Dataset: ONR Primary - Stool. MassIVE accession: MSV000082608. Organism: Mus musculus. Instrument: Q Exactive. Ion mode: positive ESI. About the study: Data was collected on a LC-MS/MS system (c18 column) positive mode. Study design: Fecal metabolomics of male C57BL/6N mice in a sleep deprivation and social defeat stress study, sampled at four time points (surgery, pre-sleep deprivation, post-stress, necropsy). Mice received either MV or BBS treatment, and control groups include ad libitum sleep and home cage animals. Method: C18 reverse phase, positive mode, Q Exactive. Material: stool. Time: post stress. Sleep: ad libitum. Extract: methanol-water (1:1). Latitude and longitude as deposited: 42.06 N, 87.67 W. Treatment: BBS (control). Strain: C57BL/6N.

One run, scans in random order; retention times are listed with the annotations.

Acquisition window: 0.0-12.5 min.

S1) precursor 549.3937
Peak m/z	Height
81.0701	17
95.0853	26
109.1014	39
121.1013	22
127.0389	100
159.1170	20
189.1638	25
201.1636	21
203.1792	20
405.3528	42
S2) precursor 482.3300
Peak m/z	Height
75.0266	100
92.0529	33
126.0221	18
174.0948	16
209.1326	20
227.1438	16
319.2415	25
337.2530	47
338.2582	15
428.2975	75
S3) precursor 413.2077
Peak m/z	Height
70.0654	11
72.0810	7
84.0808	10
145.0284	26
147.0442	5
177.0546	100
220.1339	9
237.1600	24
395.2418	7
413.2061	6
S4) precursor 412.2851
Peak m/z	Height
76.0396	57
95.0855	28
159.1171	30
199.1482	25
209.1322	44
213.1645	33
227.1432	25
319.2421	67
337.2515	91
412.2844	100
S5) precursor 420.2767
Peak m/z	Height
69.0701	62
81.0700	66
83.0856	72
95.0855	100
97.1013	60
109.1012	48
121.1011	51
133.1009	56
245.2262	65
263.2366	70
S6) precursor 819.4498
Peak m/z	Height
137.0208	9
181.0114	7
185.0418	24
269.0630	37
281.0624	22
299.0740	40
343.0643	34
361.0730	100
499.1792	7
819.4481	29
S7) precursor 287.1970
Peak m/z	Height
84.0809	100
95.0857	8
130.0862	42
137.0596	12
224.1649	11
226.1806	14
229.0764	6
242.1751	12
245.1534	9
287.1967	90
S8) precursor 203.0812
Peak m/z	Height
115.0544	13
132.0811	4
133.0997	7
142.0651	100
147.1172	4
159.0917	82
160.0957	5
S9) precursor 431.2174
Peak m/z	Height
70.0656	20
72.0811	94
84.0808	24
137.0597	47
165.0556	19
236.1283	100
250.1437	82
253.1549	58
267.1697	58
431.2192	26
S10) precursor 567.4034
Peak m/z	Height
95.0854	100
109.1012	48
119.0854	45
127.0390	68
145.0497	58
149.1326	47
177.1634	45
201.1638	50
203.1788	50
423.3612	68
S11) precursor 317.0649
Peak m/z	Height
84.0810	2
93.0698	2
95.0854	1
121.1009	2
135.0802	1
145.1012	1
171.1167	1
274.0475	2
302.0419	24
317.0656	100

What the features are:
S1 (549.3937): Ion formula C36H53O4+; adduct and structure open. Class: Prenol lipids. Observed at 5.3 min.
Peaks: 405.3528 C30H45+; 203.1792 C15H23+; 201.1636 C15H21+; 189.1638 C14H21+; 159.1170 C12H15+; 127.0389 C6H7O3+; 121.1013 C9H13+; 109.1014 C8H13+; 95.0853 C7H11+; 81.0701 C6H9+
S2 (482.3300): Ion C27H48NO4S+, likely [M+H]+ of C27H47NO4S; structure open. Class: Steroids and steroid derivatives. Observed at 5.1 min.
Peaks: 428.2975 C27H42NOS+ loss of 3 H2O; 337.2530 C24H33O+; 319.2415 C24H31+; 227.1438 C16H19O+; 209.1326 C16H17+; 174.0948 C8H16NOS+; 126.0221 C2H8NO3S+; 92.0529 C3H10NS+; 75.0266 C3H7S+
Ranked candidates for C27H47NO4S [M+H]+: CSCCNC(=O)CCC(C)C1CCC2C3C(O)CC4CC(O)CCC4(C)C3CC(O)C12C, p=0.45; CSCCNC(=O)CCC(C)C1CCC2C3C(O)C(O)C4CC(O)CCC4(C)C3CCC12C, p=0.14; CSCCNC(=O)CCC(C)C1C(O)CC2C3C(O)CC4CC(O)CCC4(C)C3CCC21C (in silico), p=0.03; not listed, p=0.38
S3 (413.2077): Ion C23H29N2O5+, likely [M+H]+ of C23H28N2O5; structure open. Class: Cinnamic acids and derivatives. Observed at 3.6 min.
Peaks: 413.2061 precursor; 237.1600 C13H21N2O2+; 220.1339 C13H18NO2+; 177.0546 C10H9O3+; 147.0442 C9H7O2+; 145.0284 C9H5O2+; 84.0808 C5H10N+; 72.0810 C4H10N+; 70.0654 C4H8N+
Ranked candidates for C23H28N2O5 [M+H]+: COc1cc(C=CC(=O)NCCCCNC(=O)CCc2ccc(O)cc2)ccc1O (in silico), p=0.16; COc1cc(C=CC(=O)N(CCCCN)C(=O)CCc2ccc(O)cc2)ccc1O (in silico), p=0.04; not listed, p=0.80
S4 (412.2851): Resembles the [M+H-2H2O]+ spectrum of glycodeoxycholic acid (CC(CCC(=O)NCC(=O)O)C1CCC2C3CCC4CC(O)CCC4(C)C3CC(O)C12C, m/z 414.3003); the precursor differs by -H2. 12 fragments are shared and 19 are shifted. Ion formula C26H38NO3+. The scaffold is a hypothesis. Observed at 4.0 min.
Peaks: 412.2844 precursor; 337.2515 C24H33O+ loss of C2H5NO2; 319.2421 C24H31+ loss of C2H7NO3; 227.1432 C16H19O+; 213.1645 C16H21+; 209.1322 C16H17+; 199.1482 C15H19+; 159.1171 C12H15+; 95.0855 C7H11+; 76.0396 C2H6NO2+
S5 (420.2767): Ion C21H42NO5S+, likely [M+H]+ of C21H41NO5S; structure open. Observed at 5.0 min.
Peaks: 263.2366 C18H31O+; 245.2262 C18H29+; 133.1009 C10H13+; 121.1011 C9H13+; 109.1012 C8H13+; 97.1013 C7H13+; 95.0855 C7H11+; 83.0856 C6H11+; 81.0700 C6H9+; 69.0701 C5H9+
S6 (819.4498): Ion C42H68NaO14+, likely [M+Na]+ of C42H68O14; structure open. Class: Prenol lipids. Observed at 5.1 min.
Peaks: 819.4481 precursor; 361.0730 C12H18NaO11+; 299.0740 C11H16NaO8+; 281.0624 C11H14NaO7+; 269.0630 C10H14NaO7+; 185.0418 C6H10NaO5+; 181.0114 C6H6NaO5+; 137.0208 C5H6NaO3+
Ranked candidates for C42H68O14 [M+Na]+: Soyasaponin III, CC1(C)CC(O)C2(C)CCC3(C)C(=CCC4C5(C)CCC(OC6OC(C(=O)O)C(O)C(O)C6OC6OC(CO)C(O)C(O)C6O)C(C)(CO)C5CCC43C)C2C1, p=0.47; CC1(C)CCC2(CO)C(O)CC3(C)C(=CCC4C5(C)CCC(OC6OC(C(=O)O)C(O)C(O)C6OC6OC(CO)C(O)C(O)C6O)C(C)(C)C5CCC43C)C2C1, p=0.05; CC1(C)CCC2(C(=O)O)CCC3(C)C(CCC4C5(C)CCCC(C)(OC6OC(C(=O)O)C(O)C(O)C6OC6OC(CO)C(O)C(O)C6O)C5CCC43C)C2(C)C1, p=0.04; not listed, p=0.44
S7 (287.1970): Ion C14H27N2O4+, likely [M+H]+ of C14H26N2O4; structure open. Class: Carboxylic acids and derivatives. Observed at 4.3 min.
Peaks: 287.1967 precursor; 242.1751 C13H24NO3+ loss of CH3NO; 226.1806 C13H24NO2+ loss of CH3NO2; 224.1649 C13H22NO2+ loss of CH5NO2; 137.0596 C8H9O2+; 130.0862 C6H12NO2+; 95.0857 C7H11+; 84.0809 C5H10N+
S8 (203.0812): Ion formula C11H11N2O2+; adduct and structure open. Observed at 4.0 min.
Peaks: 159.0917 C10H11N2+ loss of CO2; 142.0651 C10H8N+ loss of CH3NO2; 132.0811 C9H10N+ loss of C2HNO2; 115.0544 C9H7+ loss of C2H4N2O2
S9 (431.2174): Ion C23H31N2O6+, likely [M+H]+ of C23H30N2O6; structure open. Class: Phenols. Observed at 3.1 min.
Peaks: 431.2192 precursor; 267.1697 C14H23N2O3+; 253.1549 C13H21N2O3+; 250.1437 C14H20NO3+; 236.1283 C13H18NO3+; 165.0556 C9H9O3+; 137.0597 C8H9O2+; 84.0808 C5H10N+; 72.0811 C4H10N+; 70.0656 C4H8N+
Ranked candidates for C23H30N2O6 [M+H]+: COc1cc(CCC(=O)NCCCCNC(=O)CCc2ccc(O)c(O)c2)ccc1O (in silico), p=0.20; COc1ccc(CCC(=O)NCCCCNC(=O)CCc2ccc(O)c(O)c2)cc1O (in silico), p=0.03; not listed, p=0.77
S10 (567.4034): Ion formula C36H55O5+; adduct and structure open. Class: Prenol lipids. Observed at 5.3 min.
Peaks: 423.3612 C30H47O+; 203.1788 C15H23+; 201.1638 C15H21+; 177.1634 C13H21+; 149.1326 C11H17+; 145.0497 C6H9O4+; 127.0390 C6H7O3+; 119.0854 C9H11+; 109.1012 C8H13+; 95.0854 C7H11+
S11 (317.0649): Ion formula C16H13O7+; adduct and structure open. Observed at 3.9 min.
Peaks: 317.0656 precursor; 302.0419 C15H10O7+•
